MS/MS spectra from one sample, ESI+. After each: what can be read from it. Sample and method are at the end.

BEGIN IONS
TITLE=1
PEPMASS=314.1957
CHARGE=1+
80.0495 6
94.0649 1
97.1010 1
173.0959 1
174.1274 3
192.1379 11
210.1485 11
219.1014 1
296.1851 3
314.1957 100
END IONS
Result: Tentative composition C16H28NO5+. Another ion of the same compound would help confirm this. Retention 3.2 min.
Peak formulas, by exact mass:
  97.1010 C7H13+
  192.1379 C12H18NO+
  210.1485 C12H20NO2+
  219.1014 C13H15O3+ (loss of C3H13NO2)
  296.1851 C16H26NO4+ (loss of H2O)
  314.1957 C16H28NO5+ (precursor)

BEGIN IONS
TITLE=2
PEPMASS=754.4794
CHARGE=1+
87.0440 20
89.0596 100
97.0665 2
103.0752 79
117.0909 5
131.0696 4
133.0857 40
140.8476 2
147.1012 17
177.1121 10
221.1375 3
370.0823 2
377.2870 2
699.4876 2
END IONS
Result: Ion C33H72NO17+, likely [M+NH4]+ of C33H68O17; structure open. Class: Organooxygen compounds. Retention 3.3 min.
Chance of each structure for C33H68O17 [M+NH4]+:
  COCCOCCOCCOCCOCCOCCOCCOCCOCCOCCOCCOCCOCCOCCOCCOCCO, p=0.48
  something else, p=0.52
Peak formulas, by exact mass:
  87.0440 C4H7O2+
  89.0596 C4H9O2+
  103.0752 C5H11O2+
  117.0909 C6H13O2+
  133.0857 C6H13O3+
  147.1012 C7H15O3+
  177.1121 C8H17O4+

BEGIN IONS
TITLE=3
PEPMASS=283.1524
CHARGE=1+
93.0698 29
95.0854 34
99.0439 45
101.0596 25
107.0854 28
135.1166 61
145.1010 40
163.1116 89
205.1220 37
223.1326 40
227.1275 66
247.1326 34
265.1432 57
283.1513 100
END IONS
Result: No annotation. Retention 3.4 min.

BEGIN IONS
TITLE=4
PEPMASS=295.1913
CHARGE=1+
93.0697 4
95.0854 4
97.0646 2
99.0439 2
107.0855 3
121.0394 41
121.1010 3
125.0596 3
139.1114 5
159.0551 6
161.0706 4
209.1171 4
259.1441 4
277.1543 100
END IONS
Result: Unknown. Retention 3.4 min.

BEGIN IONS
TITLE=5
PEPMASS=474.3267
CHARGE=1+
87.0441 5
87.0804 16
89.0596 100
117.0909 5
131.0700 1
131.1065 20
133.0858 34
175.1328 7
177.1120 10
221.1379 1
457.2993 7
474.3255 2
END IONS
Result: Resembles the [M+NH4]+ spectrum of undecaethylene glycol (OCCOCCOCCOCCOCCOCCOCCOCCOCCOCCOCCO, m/z 520.3328); the precursor differs by -CH2O2. (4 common, 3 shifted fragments) So [M+NH4]+ of C21H44O10. The link is tentative. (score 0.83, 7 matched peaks). Retention 3.4 min.
Peak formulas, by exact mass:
  87.0441 C4H7O2+
  87.0804 C5H11O+
  89.0596 C4H9O2+
  131.0700 C6H11O3+
  131.1065 C7H15O2+
  133.0858 C6H13O3+
  175.1328 C9H19O3+
  177.1120 C8H17O4+
  221.1379 C10H21O5+
  457.2993 C21H45O10+ (loss of NH3)
  474.3255 C21H48NO10+ (precursor)

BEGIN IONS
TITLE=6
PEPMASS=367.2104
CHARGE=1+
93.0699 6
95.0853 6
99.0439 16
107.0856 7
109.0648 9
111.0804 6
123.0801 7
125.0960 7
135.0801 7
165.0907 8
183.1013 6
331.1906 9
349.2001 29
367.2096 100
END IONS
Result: Tentative composition C20H31O6+. Retention 3.4 min.
Peak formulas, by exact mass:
  93.0699 C7H9+
  95.0853 C7H11+
  99.0439 C5H7O2+
  107.0856 C8H11+
  109.0648 C7H9O+
  111.0804 C7H11O+
  123.0801 C8H11O+
  125.0960 C8H13O+
  135.0801 C9H11O+
  165.0907 C10H13O2+
  183.1013 C10H15O3+
  331.1906 C20H27O4+ (loss of 2 H2O)
  349.2001 C20H29O5+ (loss of H2O)
  367.2096 C20H31O6+ (precursor)

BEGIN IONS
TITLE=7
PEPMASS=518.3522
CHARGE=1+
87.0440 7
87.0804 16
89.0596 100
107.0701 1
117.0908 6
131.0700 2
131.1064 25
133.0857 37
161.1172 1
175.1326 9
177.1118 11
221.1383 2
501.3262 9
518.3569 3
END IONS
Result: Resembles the [M+NH4]+ spectrum of dodecaethylene glycol (OCCOCCOCCOCCOCCOCCOCCOCCOCCOCCOCCOCCO, m/z 564.3590); the precursor differs by -CH2O2. (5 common, 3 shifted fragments) Ion C23H52NO11+, neutral C23H48O11. The formula is firmer than the structure. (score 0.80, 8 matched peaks). Retention 3.5 min.
Peak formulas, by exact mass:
  87.0440 C4H7O2+
  87.0804 C5H11O+
  89.0596 C4H9O2+
  117.0908 C6H13O2+
  131.0700 C6H11O3+
  131.1064 C7H15O2+
  133.0857 C6H13O3+
  175.1326 C9H19O3+
  177.1118 C8H17O4+
  221.1383 C10H21O5+
  501.3262 C23H49O11+ (loss of NH3)
  518.3569 C23H52NO11+ (precursor)

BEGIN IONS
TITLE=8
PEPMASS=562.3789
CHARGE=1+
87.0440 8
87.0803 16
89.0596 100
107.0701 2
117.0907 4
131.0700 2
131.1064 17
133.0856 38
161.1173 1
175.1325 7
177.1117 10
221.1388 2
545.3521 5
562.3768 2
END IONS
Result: Ion C25H56NO12+, likely [M+NH4]+ of C25H52O12; structure open. Class: Organooxygen compounds. Retention 3.6 min.
Chance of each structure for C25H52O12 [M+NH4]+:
  CCCOCCOCCOCCOCCOCCOCCOCCOCCOCCOCCOCCO, p=0.43
  CC(C)OCCOCCOCCOCCOCCOCCOCCOCCOCCOCCOCCO, p=0.24
  something else, p=0.33
Peak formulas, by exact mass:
  87.0440 C4H7O2+
  87.0803 C5H11O+
  89.0596 C4H9O2+
  117.0907 C6H13O2+
  131.1064 C7H15O2+
  133.0856 C6H13O3+
  175.1325 C9H19O3+
  177.1117 C8H17O4+
  545.3521 C25H53O12+ (loss of NH3)
  562.3768 C25H56NO12+ (precursor)

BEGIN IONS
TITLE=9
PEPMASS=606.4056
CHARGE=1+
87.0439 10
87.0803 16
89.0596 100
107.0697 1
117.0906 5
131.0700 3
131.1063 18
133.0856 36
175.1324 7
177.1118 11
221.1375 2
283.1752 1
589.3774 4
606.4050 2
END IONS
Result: Ion C27H60NO13+, likely [M+NH4]+ of C27H56O13; structure open. Class: Organooxygen compounds. Retention 3.6 min.
Chance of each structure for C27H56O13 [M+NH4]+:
  CCCOCCOCCOCCOCCOCCOCCOCCOCCOCCOCCOCCOCCO, p=0.28
  CC(C)OCCOCCOCCOCCOCCOCCOCCOCCOCCOCCOCCOCCO, p=0.24
  something else, p=0.48
Peak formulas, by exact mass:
  87.0439 C4H7O2+
  87.0803 C5H11O+
  89.0596 C4H9O2+
  117.0906 C6H13O2+
  131.1063 C7H15O2+
  133.0856 C6H13O3+
  175.1324 C9H19O3+
  177.1118 C8H17O4+
  606.4050 C27H60NO13+ (precursor)

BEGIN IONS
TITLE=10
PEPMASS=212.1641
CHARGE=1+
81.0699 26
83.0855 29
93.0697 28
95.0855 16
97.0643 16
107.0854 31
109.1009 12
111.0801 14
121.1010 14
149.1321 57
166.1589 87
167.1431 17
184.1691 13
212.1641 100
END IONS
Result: The ion is C12H22NO2+. Retention 3.8 min.
Peak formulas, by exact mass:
  81.0699 C6H9+
  83.0855 C6H11+
  93.0697 C7H9+
  95.0855 C7H11+
  97.0643 C6H9O+
  107.0854 C8H11+
  109.1009 C8H13+
  111.0801 C7H11O+
  121.1010 C9H13+ (loss of C3H9NO2)
  149.1321 C11H17+ (loss of CH5NO2)
  166.1589 C11H20N+ (loss of CH2O2)
  167.1431 C11H19O+ (loss of CH3NO)
  184.1691 C11H22NO+ (loss of CO)
  212.1641 C12H22NO2+ (precursor)

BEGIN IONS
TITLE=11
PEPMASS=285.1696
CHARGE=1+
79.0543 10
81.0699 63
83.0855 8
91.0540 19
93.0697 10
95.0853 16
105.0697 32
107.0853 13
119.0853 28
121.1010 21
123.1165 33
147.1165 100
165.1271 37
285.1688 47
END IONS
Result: The ion is C15H25O5+. Retention 3.8 min.
Peak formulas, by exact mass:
  79.0543 C6H7+
  81.0699 C6H9+
  83.0855 C6H11+
  91.0540 C7H7+
  93.0697 C7H9+
  95.0853 C7H11+
  105.0697 C8H9+
  107.0853 C8H11+
  119.0853 C9H11+
  121.1010 C9H13+
  123.1165 C9H15+
  147.1165 C11H15+
  165.1271 C11H17O+
  285.1688 C15H25O5+ (precursor)

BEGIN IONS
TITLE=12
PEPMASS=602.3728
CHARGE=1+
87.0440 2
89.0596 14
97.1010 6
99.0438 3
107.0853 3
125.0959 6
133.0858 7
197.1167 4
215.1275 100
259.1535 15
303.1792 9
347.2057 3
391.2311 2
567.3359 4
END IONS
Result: Ion C27H56NO13+, likely [M+NH4]+ of C27H52O13; structure open. Retention 3.9 min.
Chance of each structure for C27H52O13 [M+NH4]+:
  O=C(O)CCCCCCCC(=O)OCCOCCOCCOCCOCCOCCOCCOCCOCCO (in silico), p=0.15
  O=C(CCCCCCCC(=O)OCCOCCOCCOCCOCCO)OCCOCCOCCOCCO (in silico), p=0.07
  something else, p=0.78
Peak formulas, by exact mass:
  89.0596 C4H9O2+
  97.1010 C7H13+
  125.0959 C8H13O+
  133.0858 C6H13O3+
  215.1275 C11H19O4+
  259.1535 C13H23O5+
  303.1792 C15H27O6+
  567.3359 C27H51O12+ (loss of H2O + NH3)

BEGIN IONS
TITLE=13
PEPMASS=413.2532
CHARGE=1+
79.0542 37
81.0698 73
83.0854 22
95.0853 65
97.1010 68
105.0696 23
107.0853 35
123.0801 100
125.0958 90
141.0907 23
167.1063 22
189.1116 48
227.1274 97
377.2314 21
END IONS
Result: Tentative composition C22H37O7+. May be an in-source fragment. Retention 4.0 min.
Peak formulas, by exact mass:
  79.0542 C6H7+
  81.0698 C6H9+
  83.0854 C6H11+
  95.0853 C7H11+
  97.1010 C7H13+
  105.0696 C8H9+
  107.0853 C8H11+
  123.0801 C8H11O+
  125.0958 C8H13O+
  141.0907 C8H13O2+
  167.1063 C10H15O2+
  189.1116 C9H17O4+
  227.1274 C12H19O4+
  377.2314 C22H33O5+ (loss of 2 H2O)

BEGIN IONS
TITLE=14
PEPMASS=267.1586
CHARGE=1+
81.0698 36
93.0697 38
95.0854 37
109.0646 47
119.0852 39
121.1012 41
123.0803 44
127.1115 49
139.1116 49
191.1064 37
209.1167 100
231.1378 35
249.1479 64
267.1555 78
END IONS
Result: Unknown. Retention 4.0 min.

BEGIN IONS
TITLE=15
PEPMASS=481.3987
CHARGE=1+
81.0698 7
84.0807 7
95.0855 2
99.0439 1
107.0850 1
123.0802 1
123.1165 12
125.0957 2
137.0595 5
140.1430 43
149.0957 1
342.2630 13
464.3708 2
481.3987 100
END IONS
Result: Ion C28H53N2O4+, likely [M+H]+ of C28H52N2O4; structure open. Class: Fatty Acyls. Retention 4.2 min.
Chance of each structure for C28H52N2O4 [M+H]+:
  Bis(2,2,6,6-tetramethyl-4-piperidyl)sebacate, CC1(C)CC(OC(=O)CCCCCCCCC(=O)OC2CC(C)(C)NC(C)(C)C2)CC(C)(C)N1, p=0.16
  CC1(C)CC(OC(=O)C(CCCCCCCC(=O)O)C2CC(C)(C)NC(C)(C)C2)CC(C)(C)N1, p=0.04
  bis(2,2,4,6-tetramethylpiperidin-4-yl) decanedioate, CC1CC(C)(OC(=O)CCCCCCCCC(=O)OC2(C)CC(C)NC(C)(C)C2)CC(C)(C)N1, p=0.03
  bis(2,2,6,6-tetramethylpiperidin-3-yl) decanedioate, CC1(C)CCC(OC(=O)CCCCCCCCC(=O)OC2CCC(C)(C)NC2(C)C)C(C)(C)N1, p=0.03
  something else, p=0.74
Peak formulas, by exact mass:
  81.0698 C6H9+
  84.0807 C5H10N+
  95.0855 C7H11+
  123.1165 C9H15+
  125.0957 C8H13O+
  137.0595 C8H9O2+
  140.1430 C9H18N+
  342.2630 C19H36NO4+
  481.3987 C28H53N2O4+ (precursor)

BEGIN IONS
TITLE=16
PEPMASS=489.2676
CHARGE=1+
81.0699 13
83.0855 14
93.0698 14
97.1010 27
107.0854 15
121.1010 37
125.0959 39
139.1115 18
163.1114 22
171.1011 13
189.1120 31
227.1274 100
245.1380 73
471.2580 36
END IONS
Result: The ion is C24H41O10+. Retention 4.4 min.
Peak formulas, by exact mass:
  81.0699 C6H9+
  83.0855 C6H11+
  93.0698 C7H9+
  97.1010 C7H13+
  107.0854 C8H11+
  121.1010 C9H13+
  125.0959 C8H13O+
  139.1115 C9H15O+
  163.1114 C11H15O+
  171.1011 C9H15O3+
  189.1120 C9H17O4+
  227.1274 C12H19O4+
  245.1380 C12H21O5+
  471.2580 C24H39O9+ (loss of H2O)

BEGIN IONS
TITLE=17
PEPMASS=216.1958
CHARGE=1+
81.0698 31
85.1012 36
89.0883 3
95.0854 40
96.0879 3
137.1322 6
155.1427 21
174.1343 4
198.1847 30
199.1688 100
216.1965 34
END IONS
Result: The ion is C12H26NO2+. Class: Organonitrogen compounds. Retention 4.5 min.
Peak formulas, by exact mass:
  81.0698 C6H9+
  85.1012 C6H13+
  95.0854 C7H11+
  137.1322 C10H17+ (loss of C2H9NO2)
  155.1427 C10H19O+ (loss of C2H7NO)
  198.1847 C12H24NO+ (loss of H2O)
  199.1688 C12H23O2+ (loss of NH3)
  216.1965 C12H26NO2+ (precursor)

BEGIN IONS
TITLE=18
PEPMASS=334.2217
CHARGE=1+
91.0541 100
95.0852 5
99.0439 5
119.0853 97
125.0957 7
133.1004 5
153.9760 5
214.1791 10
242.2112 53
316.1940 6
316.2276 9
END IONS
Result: Tentative composition C16H32NO6+. Another ion of the same compound would help confirm this. Retention 4.6 min.
Peak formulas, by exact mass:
  91.0541 C7H7+
  95.0852 C7H11+
  99.0439 C5H7O2+
  119.0853 C9H11+
  125.0957 C8H13O+
  133.1004 C10H13+
  214.1791 C12H24NO2+
  242.2112 C14H28NO2+ (loss of C2H4O4)

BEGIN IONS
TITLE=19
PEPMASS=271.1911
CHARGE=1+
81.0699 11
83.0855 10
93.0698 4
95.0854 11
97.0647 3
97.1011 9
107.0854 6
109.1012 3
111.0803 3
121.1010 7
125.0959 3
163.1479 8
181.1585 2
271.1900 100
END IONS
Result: The ion is C15H27O4+. Retention 4.6 min.
Chance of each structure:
  Ethylene brassylate, O=C1CCCCCCCCCCCC(=O)OCCO1 as [M+H]+, p=0.30
  13-(2-hydroxyethoxy)-13-oxotridecanoic acid, O=C(O)CCCCCCCCCCCC(=O)OCCO as [M+H-H2O]+ (in silico), p=0.06
  something else, p=0.64
Peak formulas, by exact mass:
  81.0699 C6H9+
  83.0855 C6H11+
  93.0698 C7H9+
  95.0854 C7H11+
  97.0647 C6H9O+
  97.1011 C7H13+
  107.0854 C8H11+
  109.1012 C8H13+
  111.0803 C7H11O+
  121.1010 C9H13+
  125.0959 C8H13O+
  163.1479 C12H19+
  181.1585 C12H21O+ (loss of C3H6O3)
  271.1900 C15H27O4+ (precursor)

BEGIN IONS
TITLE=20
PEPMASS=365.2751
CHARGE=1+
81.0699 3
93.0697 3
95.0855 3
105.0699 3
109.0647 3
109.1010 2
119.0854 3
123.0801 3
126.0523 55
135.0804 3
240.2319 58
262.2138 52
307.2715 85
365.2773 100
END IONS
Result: Lauramidopropyl betaine, CCCCCCCCCCCC(=O)NCCC[N+](C)(C)CC(=O)[O-] or a close isomer (C19H38N2O3, [M+Na]+). Class: Carboxylic acids and derivatives. Retention 4.7 min.
Chance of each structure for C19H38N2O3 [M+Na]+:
  Lauramidopropyl betaine, CCCCCCCCCCCC(=O)NCCC[N+](C)(C)CC(=O)[O-], p=0.91
  something else, p=0.09
Peak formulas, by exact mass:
  126.0523 C4H9NNaO2+
  240.2319 C15H30NO+
  262.2138 C15H29NNaO+
  307.2715 C17H36N2NaO+ (loss of C2H2O2)
  365.2773 C19H38N2NaO3+ (precursor)

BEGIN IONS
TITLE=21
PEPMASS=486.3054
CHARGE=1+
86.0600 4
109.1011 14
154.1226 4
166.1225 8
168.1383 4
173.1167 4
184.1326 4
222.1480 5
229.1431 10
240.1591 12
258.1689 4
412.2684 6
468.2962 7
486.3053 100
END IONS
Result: The ion is C25H44NO8+. Retention 4.7 min.
Peak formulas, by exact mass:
  86.0600 C4H8NO+
  109.1011 C8H13+
  154.1226 C9H16NO+
  166.1225 C10H16NO+
  168.1383 C10H18NO+
  173.1167 C9H17O3+
  184.1326 C10H18NO2+
  222.1480 C13H20NO2+
  229.1431 C12H21O4+
  240.1591 C13H22NO3+
  258.1689 C13H24NO4+
  412.2684 C22H38NO6+ (loss of C3H6O2)
  468.2962 C25H42NO7+ (loss of H2O)
  486.3053 C25H44NO8+ (precursor)

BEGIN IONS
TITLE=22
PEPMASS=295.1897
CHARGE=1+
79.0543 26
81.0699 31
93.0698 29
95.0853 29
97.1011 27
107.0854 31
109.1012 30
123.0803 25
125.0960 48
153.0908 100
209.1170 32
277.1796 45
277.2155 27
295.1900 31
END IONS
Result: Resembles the [M+H-H2O]+ spectrum of FA 18:3;O2 (m/z 293.2111); the precursor differs by +O -CH2. 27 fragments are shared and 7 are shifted. Ion formula C17H27O4+. The formula is firmer than the structure. Retention 4.7 min.
Peak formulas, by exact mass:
  79.0543 C6H7+
  81.0699 C6H9+
  93.0698 C7H9+
  95.0853 C7H11+
  97.1011 C7H13+
  107.0854 C8H11+
  109.1012 C8H13+
  123.0803 C8H11O+
  125.0960 C8H13O+
  153.0908 C9H13O2+
  277.1796 C17H25O3+ (loss of H2O)
  295.1900 C17H27O4+ (precursor)

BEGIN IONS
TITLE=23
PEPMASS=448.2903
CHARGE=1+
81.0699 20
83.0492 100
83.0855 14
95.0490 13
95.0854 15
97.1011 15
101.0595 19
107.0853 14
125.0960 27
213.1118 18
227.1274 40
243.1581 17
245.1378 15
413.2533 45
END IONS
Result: Ion C22H42NO8+, likely [M+NH4]+ of C22H38O8; structure open. Retention 4.8 min.
Peak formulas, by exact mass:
  81.0699 C6H9+
  83.0492 C5H7O+
  83.0855 C6H11+
  95.0490 C6H7O+
  95.0854 C7H11+
  97.1011 C7H13+
  101.0595 C5H9O2+
  107.0853 C8H11+
  125.0960 C8H13O+
  213.1118 C11H17O4+
  227.1274 C12H19O4+
  243.1581 C13H23O4+
  245.1378 C12H21O5+
  413.2533 C22H37O7+ (loss of H2O + NH3)

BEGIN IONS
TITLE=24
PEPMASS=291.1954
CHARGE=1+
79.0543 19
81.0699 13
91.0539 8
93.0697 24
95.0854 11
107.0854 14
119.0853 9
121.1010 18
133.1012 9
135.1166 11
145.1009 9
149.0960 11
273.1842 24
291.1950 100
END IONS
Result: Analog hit: 6-Oxocativic acid | CC1=CC(=O)C2C(C)(C)CCCC2(C)C1CCC(C)CC(=O)O | [M+H]+ | delta -30.0470 | -C2H6. 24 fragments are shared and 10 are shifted. Formula C18H26O3, [M+H]+. The link is tentative. Retention 4.8 min.
Peak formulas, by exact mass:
  79.0543 C6H7+
  81.0699 C6H9+
  91.0539 C7H7+
  93.0697 C7H9+
  95.0854 C7H11+
  107.0854 C8H11+
  119.0853 C9H11+
  121.1010 C9H13+
  133.1012 C10H13+
  135.1166 C10H15+
  145.1009 C11H13+
  149.0960 C10H13O+
  273.1842 C18H25O2+ (loss of H2O)
  291.1950 C18H27O3+ (precursor)

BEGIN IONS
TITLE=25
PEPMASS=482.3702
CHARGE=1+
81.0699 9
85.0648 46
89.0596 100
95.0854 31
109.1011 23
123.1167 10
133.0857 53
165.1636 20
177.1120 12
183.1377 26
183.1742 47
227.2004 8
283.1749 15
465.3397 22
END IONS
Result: Ion C24H52NO8+, likely [M+NH4]+ of C24H48O8; structure open. Retention 5.0 min.
Peak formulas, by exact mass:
  81.0699 C6H9+
  85.0648 C5H9O+
  89.0596 C4H9O2+
  95.0854 C7H11+
  109.1011 C8H13+
  123.1167 C9H15+
  133.0857 C6H13O3+
  165.1636 C12H21+
  177.1120 C8H17O4+
  183.1377 C11H19O2+
  183.1742 C12H23O+
  227.2004 C14H27O2+
  283.1749 C12H27O7+
  465.3397 C24H49O8+ (loss of NH3)

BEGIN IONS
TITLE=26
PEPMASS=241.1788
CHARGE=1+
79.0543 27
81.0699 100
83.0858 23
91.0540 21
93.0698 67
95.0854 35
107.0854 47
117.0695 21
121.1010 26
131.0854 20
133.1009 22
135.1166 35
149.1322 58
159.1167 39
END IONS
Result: The ion is C14H25O3+. Retention 5.1 min.
Peak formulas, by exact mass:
  79.0543 C6H7+
  81.0699 C6H9+
  83.0858 C6H11+
  91.0540 C7H7+
  93.0698 C7H9+
  95.0854 C7H11+
  107.0854 C8H11+
  117.0695 C9H9+
  121.1010 C9H13+
  131.0854 C10H11+
  135.1166 C10H15+
  149.1322 C11H17+ (loss of C3H8O3)
  159.1167 C12H15+ (loss of C2H10O3)

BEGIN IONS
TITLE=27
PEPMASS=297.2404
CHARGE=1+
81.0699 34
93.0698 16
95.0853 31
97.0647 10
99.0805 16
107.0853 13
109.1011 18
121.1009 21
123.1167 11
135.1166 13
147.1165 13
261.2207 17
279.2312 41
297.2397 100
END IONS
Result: Level 3: C18H32O3 | [M+H]+ | FA 18:2;O or isomer. Retention 5.3 min.
Peak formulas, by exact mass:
  81.0699 C6H9+
  93.0698 C7H9+
  95.0853 C7H11+
  99.0805 C6H11O+
  107.0853 C8H11+
  109.1011 C8H13+
  121.1009 C9H13+
  123.1167 C9H15+
  135.1166 C10H15+
  147.1165 C11H15+
  261.2207 C18H29O+ (loss of 2 H2O)
  279.2312 C18H31O2+ (loss of H2O)
  297.2397 C18H33O3+ (precursor)

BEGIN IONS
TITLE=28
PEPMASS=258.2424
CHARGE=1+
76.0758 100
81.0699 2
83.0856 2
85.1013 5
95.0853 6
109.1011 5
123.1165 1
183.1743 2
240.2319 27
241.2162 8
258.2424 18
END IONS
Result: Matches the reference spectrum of Lauric isopropanolamide. Formula C15H31NO2, ion [M+H]+, structure CCCCCCCCCCCC(=O)NCC(C)O. Chain isomers are possible. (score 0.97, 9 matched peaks). Retention 5.5 min.
Peak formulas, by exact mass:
  76.0758 C3H10NO+
  81.0699 C6H9+
  83.0856 C6H11+
  85.1013 C6H13+
  95.0853 C7H11+
  109.1011 C8H13+
  123.1165 C9H15+
  183.1743 C12H23O+ (loss of C3H9NO)
  240.2319 C15H30NO+ (loss of H2O)
  241.2162 C15H29O2+ (loss of NH3)
  258.2424 C15H32NO2+ (precursor)

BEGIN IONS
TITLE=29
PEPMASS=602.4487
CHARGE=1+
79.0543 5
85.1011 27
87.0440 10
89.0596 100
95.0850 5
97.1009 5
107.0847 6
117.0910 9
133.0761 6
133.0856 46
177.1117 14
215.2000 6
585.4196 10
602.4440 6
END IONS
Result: Ion C29H64NO11+, likely [M+NH4]+ of C29H60O11; structure open. Class: Organooxygen compounds. Retention 5.5 min.
Chance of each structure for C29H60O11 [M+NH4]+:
  CCCCCCCCCOCCOCCOCCOCCOCCOCCOCCOCCOCCOCCO, p=0.49
  something else, p=0.51
Peak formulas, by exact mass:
  79.0543 C6H7+
  85.1011 C6H13+
  87.0440 C4H7O2+
  89.0596 C4H9O2+
  95.0850 C7H11+
  97.1009 C7H13+
  107.0847 C8H11+
  117.0910 C6H13O2+
  133.0856 C6H13O3+
  177.1117 C8H17O4+
  215.2000 C13H27O2+
  585.4196 C29H61O11+ (loss of NH3)
  602.4440 C29H64NO11+ (precursor)

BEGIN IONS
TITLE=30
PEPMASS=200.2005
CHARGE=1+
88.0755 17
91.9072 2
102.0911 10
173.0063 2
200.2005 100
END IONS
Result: Ion C12H26NO+, likely [M+H]+ of C12H25NO; structure open. Retention 5.6 min.
Chance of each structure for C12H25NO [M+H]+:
  Dodecanamide, CCCCCCCCCCCC(N)=O, p=0.41
  something else, p=0.59
Peak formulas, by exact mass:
  88.0755 C4H10NO+
  102.0911 C5H12NO+ (loss of C7H14)
  200.2005 C12H26NO+ (precursor)

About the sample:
Organism listed for the study: Homo sapiens
MS platform: Q Exactive
Material: surface swab
Extract: ethanol
Setting: house
Project: Homechem LCMS data
